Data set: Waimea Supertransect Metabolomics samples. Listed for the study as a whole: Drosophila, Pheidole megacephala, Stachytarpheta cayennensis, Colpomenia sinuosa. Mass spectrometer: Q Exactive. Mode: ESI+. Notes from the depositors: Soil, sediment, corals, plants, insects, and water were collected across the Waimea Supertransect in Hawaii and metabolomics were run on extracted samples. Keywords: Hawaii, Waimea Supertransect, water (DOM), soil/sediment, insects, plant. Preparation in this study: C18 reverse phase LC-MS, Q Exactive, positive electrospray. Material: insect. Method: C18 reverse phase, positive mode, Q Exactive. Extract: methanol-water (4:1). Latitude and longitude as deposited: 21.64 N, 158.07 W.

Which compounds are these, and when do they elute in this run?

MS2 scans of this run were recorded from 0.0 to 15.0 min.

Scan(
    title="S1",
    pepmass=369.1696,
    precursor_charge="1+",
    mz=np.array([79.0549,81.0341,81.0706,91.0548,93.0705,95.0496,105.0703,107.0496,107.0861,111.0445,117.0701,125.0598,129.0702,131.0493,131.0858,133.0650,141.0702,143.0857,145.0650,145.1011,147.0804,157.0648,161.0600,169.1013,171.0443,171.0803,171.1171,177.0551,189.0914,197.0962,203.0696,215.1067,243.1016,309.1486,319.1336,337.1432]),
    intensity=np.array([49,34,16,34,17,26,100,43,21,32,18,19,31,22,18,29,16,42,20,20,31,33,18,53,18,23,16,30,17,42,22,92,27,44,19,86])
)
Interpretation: Best ion formula, uncertain: C22H25O5+. Estimated probability 0.82. tR 5.04 min.
Peak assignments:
  79.0549: C6H7+
  81.0341: C5H5O+
  81.0706: C6H9+
  91.0548: C7H7+
  93.0705: C7H9+
  95.0496: C6H7O+
  105.0703: C8H9+
  107.0496: C7H7O+
  107.0861: C8H11+
  111.0445: C6H7O2+
  117.0701: C9H9+
  125.0598: C7H9O2+
  129.0702: C10H9+
  131.0493: C9H7O+
  131.0858: C10H11+
  133.0650: C9H9O+
  141.0702: C11H9+
  143.0857: C11H11+
  145.0650: C10H9O+
  145.1011: C11H13+
  147.0804: C10H11O+
  157.0648: C11H9O+
  161.0600: C10H9O2+
  169.1013: C13H13+
  171.0443: C11H7O2+
  171.0803: C12H11O+
  171.1171: C13H15+
  177.0551: C10H9O3+
  189.0914: C12H13O2+
  197.0962: C14H13O+
  215.1067: C14H15O2+
  243.1016: C15H15O3+
  309.1486: C20H21O3+
  319.1336: C21H19O3+
  337.1432: C21H21O4+

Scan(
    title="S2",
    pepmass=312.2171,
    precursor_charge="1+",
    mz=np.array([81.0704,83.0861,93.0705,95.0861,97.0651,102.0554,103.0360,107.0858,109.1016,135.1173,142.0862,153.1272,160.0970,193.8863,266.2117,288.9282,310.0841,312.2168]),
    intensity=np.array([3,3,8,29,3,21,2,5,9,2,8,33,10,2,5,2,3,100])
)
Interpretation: Composition C17H30NO4+; not identified further. Estimated probability 0.98. tR 4.29 min.
Peak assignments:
  81.0704: C6H9+
  83.0861: C6H11+
  93.0705: C7H9+
  95.0861: C7H11+
  97.0651: C6H9O+
  102.0554: C4H8NO2+
  107.0858: C8H11+
  109.1016: C8H13+
  135.1173: C10H15+
  142.0862: C7H12NO2+
  153.1272: C10H17O+
  160.0970: C7H14NO3+
  266.2117: C16H28NO2+
  312.2168: C17H30NO4+ precursor

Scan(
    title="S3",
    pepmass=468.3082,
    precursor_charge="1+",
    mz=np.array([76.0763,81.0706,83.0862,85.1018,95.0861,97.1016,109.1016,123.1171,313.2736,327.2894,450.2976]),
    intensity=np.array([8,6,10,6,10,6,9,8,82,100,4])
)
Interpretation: [M+H]+ of LPE 17:0, C22H46NO7P (rule-based lipid annotation). tR 5.86 min.
Peak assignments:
  76.0763: C3H10NO+
  81.0706: C6H9+
  83.0862: C6H11+
  85.1018: C6H13+
  95.0861: C7H11+
  97.1016: C7H13+
  109.1016: C8H13+
  123.1171: C9H15+
  313.2736: C19H37O3+
  327.2894: C20H39O3+
  450.2976: C22H45NO6P+

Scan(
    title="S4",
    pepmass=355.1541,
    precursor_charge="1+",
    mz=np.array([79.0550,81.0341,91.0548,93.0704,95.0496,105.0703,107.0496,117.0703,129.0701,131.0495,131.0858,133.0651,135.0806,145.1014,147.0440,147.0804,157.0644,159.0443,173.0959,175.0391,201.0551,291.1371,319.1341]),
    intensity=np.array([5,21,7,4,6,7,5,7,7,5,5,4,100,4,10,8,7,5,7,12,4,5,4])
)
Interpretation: Composition C21H23O5+; not identified further. Estimated probability 0.97. tR 5.63 min.
Peak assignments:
  79.0550: C6H7+
  81.0341: C5H5O+
  91.0548: C7H7+
  93.0704: C7H9+
  95.0496: C6H7O+
  105.0703: C8H9+
  107.0496: C7H7O+
  117.0703: C9H9+
  129.0701: C10H9+
  131.0495: C9H7O+
  131.0858: C10H11+
  133.0651: C9H9O+
  135.0806: C9H11O+
  145.1014: C11H13+
  147.0440: C9H7O2+
  147.0804: C10H11O+
  157.0644: C11H9O+
  159.0443: C10H7O2+
  173.0959: C12H13O+
  175.0391: C10H7O3+
  201.0551: C12H9O3+
  319.1341: C21H19O3+

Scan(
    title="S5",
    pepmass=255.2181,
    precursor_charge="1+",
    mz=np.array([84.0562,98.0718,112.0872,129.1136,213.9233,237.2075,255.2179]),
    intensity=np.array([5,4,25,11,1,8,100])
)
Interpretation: Likely formula C13H26N4O ([M+H]+, ion C13H27N4O+). Estimated probability 0.86. tR 3.37 min.
Structure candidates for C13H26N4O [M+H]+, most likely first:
  CCCCCCCC(=O)NCCC1CN=C(N)N1 (in silico): 0.12
  not listed: 0.88
Peak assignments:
  84.0562: C3H6N3+
  98.0718: C4H8N3+
  112.0872: C5H10N3+
  129.1136: C5H13N4+
  237.2075: C13H25N4+
  255.2179: C13H27N4O+ precursor

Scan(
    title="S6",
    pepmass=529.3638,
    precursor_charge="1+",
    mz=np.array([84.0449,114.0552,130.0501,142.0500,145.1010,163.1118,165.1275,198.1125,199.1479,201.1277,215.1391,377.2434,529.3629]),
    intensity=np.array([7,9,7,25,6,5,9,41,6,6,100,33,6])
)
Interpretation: Best ion formula, uncertain: C31H49N2O5+. Estimated probability 0.73. tR 5.47 min.
Peak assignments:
  84.0449: C4H6NO+
  114.0552: C5H8NO2+
  130.0501: C5H8NO3+
  142.0500: C6H8NO3+
  145.1010: C11H13+
  163.1118: C11H15O+
  165.1275: C11H17O+
  198.1125: C10H16NO3+
  199.1479: C15H19+
  201.1277: C14H17O+
  215.1391: C10H19N2O3+
  377.2434: C21H33N2O4+
  529.3629: C31H49N2O5+ precursor

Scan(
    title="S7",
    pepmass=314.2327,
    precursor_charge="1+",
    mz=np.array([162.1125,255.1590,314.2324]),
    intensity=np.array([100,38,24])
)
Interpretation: Best ion formula, uncertain: C17H32NO4+. Estimated probability 0.55. tR 4.20 min.
Peak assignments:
  162.1125: C7H16NO3+
  255.1590: C14H23O4+
  314.2324: C17H32NO4+ precursor

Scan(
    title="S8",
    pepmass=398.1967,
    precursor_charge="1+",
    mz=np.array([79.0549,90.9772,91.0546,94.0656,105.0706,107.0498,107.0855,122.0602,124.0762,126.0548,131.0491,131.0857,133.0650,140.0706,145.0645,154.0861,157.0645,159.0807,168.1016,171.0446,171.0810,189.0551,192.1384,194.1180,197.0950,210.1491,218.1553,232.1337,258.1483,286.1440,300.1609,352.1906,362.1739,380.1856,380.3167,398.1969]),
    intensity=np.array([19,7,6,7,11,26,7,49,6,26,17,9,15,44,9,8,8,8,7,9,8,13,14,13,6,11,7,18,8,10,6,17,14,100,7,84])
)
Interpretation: Best ion formula, uncertain: C23H28NO5+. Estimated probability 0.87. tR 4.66 min.
Peak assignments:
  79.0549: C6H7+
  91.0546: C7H7+
  94.0656: C6H8N+
  105.0706: C8H9+
  107.0498: C7H7O+
  107.0855: C8H11+
  122.0602: C7H8NO+
  124.0762: C7H10NO+
  126.0548: C6H8NO2+
  131.0491: C9H7O+
  131.0857: C10H11+
  133.0650: C9H9O+
  140.0706: C7H10NO2+
  145.0645: C10H9O+
  154.0861: C8H12NO2+
  157.0645: C11H9O+
  159.0807: C11H11O+
  168.1016: C9H14NO2+
  171.0446: C11H7O2+
  171.0810: C12H11O+
  189.0551: C11H9O3+
  192.1384: C12H18NO+
  194.1180: C11H16NO2+
  210.1491: C12H20NO2+
  218.1553: C14H20NO+
  232.1337: C14H18NO2+
  286.1440: C17H20NO3+
  300.1609: C18H22NO3+
  352.1906: C22H26NO3+
  380.1856: C23H26NO4+
  398.1969: C23H28NO5+ precursor

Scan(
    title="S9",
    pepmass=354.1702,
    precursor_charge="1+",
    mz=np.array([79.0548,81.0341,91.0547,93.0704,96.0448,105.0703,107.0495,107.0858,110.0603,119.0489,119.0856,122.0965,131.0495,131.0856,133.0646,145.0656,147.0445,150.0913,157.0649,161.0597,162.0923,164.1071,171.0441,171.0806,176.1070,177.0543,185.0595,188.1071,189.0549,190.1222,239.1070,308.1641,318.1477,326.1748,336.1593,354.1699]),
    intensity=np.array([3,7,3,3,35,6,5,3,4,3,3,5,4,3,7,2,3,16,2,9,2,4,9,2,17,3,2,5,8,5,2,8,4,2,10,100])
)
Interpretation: Composition C21H24NO4+; not identified further. Estimated probability 0.99. tR 4.68 min.
Peak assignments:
  79.0548: C6H7+
  81.0341: C5H5O+
  91.0547: C7H7+
  93.0704: C7H9+
  96.0448: C5H6NO+
  105.0703: C8H9+
  107.0495: C7H7O+
  107.0858: C8H11+
  110.0603: C6H8NO+
  119.0489: C8H7O+
  119.0856: C9H11+
  122.0965: C8H12N+
  131.0495: C9H7O+
  131.0856: C10H11+
  133.0646: C9H9O+
  145.0656: C10H9O+
  147.0445: C9H7O2+
  150.0913: C9H12NO+
  157.0649: C11H9O+
  161.0597: C10H9O2+
  162.0923: C10H12NO+
  164.1071: C10H14NO+
  171.0441: C11H7O2+
  171.0806: C12H11O+
  176.1070: C11H14NO+
  177.0543: C10H9O3+
  185.0595: C12H9O2+
  188.1071: C12H14NO+
  189.0549: C11H9O3+
  190.1222: C12H16NO+
  239.1070: C16H15O2+
  308.1641: C20H22NO2+
  326.1748: C20H24NO3+
  336.1593: C21H22NO3+
  354.1699: C21H24NO4+ precursor

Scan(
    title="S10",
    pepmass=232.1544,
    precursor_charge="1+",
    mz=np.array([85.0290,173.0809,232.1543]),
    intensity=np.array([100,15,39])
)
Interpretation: Composition C11H22NO4+; not identified further. Estimated probability 1.00. tR 1.05 min.
Peak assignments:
  85.0290: C4H5O2+
  173.0809: C8H13O4+
  232.1543: C11H22NO4+ precursor

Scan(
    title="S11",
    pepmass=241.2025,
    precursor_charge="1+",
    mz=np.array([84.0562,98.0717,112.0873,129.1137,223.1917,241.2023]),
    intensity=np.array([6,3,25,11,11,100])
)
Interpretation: Likely formula C12H24N4O ([M+H]+, ion C12H25N4O+). Estimated probability 0.78. tR 3.12 min.
Peak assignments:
  84.0562: C3H6N3+
  98.0717: C4H8N3+
  112.0873: C5H10N3+
  129.1137: C5H13N4+
  223.1917: C12H23N4+
  241.2023: C12H25N4O+ precursor

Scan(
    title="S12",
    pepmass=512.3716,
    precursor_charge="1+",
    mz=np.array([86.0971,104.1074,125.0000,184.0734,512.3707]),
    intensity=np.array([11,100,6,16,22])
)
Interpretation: Composition C25H55NO7P+; not identified further. Likely class: Glycerophospholipids. Estimated probability 0.99. tR 5.68 min.
Peak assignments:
  86.0971: C5H12N+
  104.1074: C5H14NO+
  125.0000: C2H6O4P+
  184.0734: C5H15NO4P+
  512.3707: C25H55NO7P+ precursor

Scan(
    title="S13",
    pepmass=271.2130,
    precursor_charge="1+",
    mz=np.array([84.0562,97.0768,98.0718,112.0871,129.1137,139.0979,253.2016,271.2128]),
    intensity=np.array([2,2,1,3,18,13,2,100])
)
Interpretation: Formula only (level 4): C13H26N4O2, [M+H]+. tR 3.13 min.
Peak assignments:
  84.0562: C3H6N3+
  97.0768: C5H9N2+
  98.0718: C4H8N3+
  112.0871: C5H10N3+
  129.1137: C5H13N4+
  139.0979: C6H11N4+
  271.2128: C13H27N4O2+ precursor

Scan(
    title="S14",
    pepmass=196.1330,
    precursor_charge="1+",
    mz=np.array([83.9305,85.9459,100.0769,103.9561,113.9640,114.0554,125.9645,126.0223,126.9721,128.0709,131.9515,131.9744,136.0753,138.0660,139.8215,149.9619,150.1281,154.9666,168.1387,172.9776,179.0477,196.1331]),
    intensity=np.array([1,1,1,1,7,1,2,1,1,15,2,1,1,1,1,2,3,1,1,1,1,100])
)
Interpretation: Composition C11H18NO2+; not identified further. Estimated probability 0.98. tR 0.97 min.
Peak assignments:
  100.0769: C5H10NO+
  114.0554: C5H8NO2+
  128.0709: C6H10NO2+
  136.0753: C8H10NO+
  150.1281: C10H16N+
  168.1387: C10H18NO+
  196.1331: C11H18NO2+ precursor

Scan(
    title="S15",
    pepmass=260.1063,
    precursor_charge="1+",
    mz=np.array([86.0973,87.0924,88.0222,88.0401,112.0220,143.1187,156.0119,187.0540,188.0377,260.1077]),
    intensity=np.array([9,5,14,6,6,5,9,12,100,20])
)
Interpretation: Ion C10H18N3O3S+; neutral C10H17N3O3S, RDBE 4; structure open. tR 0.99 min.
Peak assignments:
  86.0973: C5H12N+
  87.0924: C4H11N2+
  88.0222: C3H6NS+
  88.0401: C3H6NO2+
  112.0220: C5H6NS+
  143.1187: C7H15N2O+
  156.0119: C6H6NO2S+
  187.0540: C7H11N2O2S+
  188.0377: C7H10NO3S+
  260.1077: C10H18N3O3S+ precursor

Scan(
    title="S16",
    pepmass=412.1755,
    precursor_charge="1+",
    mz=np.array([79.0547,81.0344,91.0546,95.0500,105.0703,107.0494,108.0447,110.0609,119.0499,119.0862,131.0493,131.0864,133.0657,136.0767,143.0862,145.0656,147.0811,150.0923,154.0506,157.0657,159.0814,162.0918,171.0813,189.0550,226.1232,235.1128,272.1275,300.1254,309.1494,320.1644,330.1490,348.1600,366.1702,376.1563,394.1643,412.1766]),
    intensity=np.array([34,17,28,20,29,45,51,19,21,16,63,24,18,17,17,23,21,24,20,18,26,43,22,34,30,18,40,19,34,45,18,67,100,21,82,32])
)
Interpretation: Composition C23H26NO6+; not identified further. Estimated probability 0.96. tR 4.89 min.
Peak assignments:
  79.0547: C6H7+
  81.0344: C5H5O+
  91.0546: C7H7+
  95.0500: C6H7O+
  105.0703: C8H9+
  107.0494: C7H7O+
  108.0447: C6H6NO+
  110.0609: C6H8NO+
  119.0499: C8H7O+
  119.0862: C9H11+
  131.0493: C9H7O+
  131.0864: C10H11+
  133.0657: C9H9O+
  136.0767: C8H10NO+
  143.0862: C11H11+
  145.0656: C10H9O+
  147.0811: C10H11O+
  150.0923: C9H12NO+
  154.0506: C7H8NO3+
  157.0657: C11H9O+
  159.0814: C11H11O+
  162.0918: C10H12NO+
  171.0813: C12H11O+
  189.0550: C11H9O3+
  226.1232: C15H16NO+
  235.1128: C17H15O+
  309.1494: C20H21O3+
  320.1644: C21H22NO2+
  330.1490: C22H20NO2+
  348.1600: C22H22NO3+
  366.1702: C22H24NO4+
  376.1563: C23H22NO4+
  394.1643: C23H24NO5+
  412.1766: C23H26NO6+ precursor

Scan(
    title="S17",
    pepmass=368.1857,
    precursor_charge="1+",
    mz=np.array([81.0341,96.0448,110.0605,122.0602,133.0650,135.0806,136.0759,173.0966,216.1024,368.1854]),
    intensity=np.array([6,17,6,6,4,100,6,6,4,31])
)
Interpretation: Composition C22H26NO4+; not identified further. Estimated probability 0.98. tR 5.24 min.
Peak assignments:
  81.0341: C5H5O+
  96.0448: C5H6NO+
  110.0605: C6H8NO+
  122.0602: C7H8NO+
  133.0650: C9H9O+
  135.0806: C9H11O+
  136.0759: C8H10NO+
  173.0966: C12H13O+
  216.1024: C13H14NO2+
  368.1854: C22H26NO4+ precursor
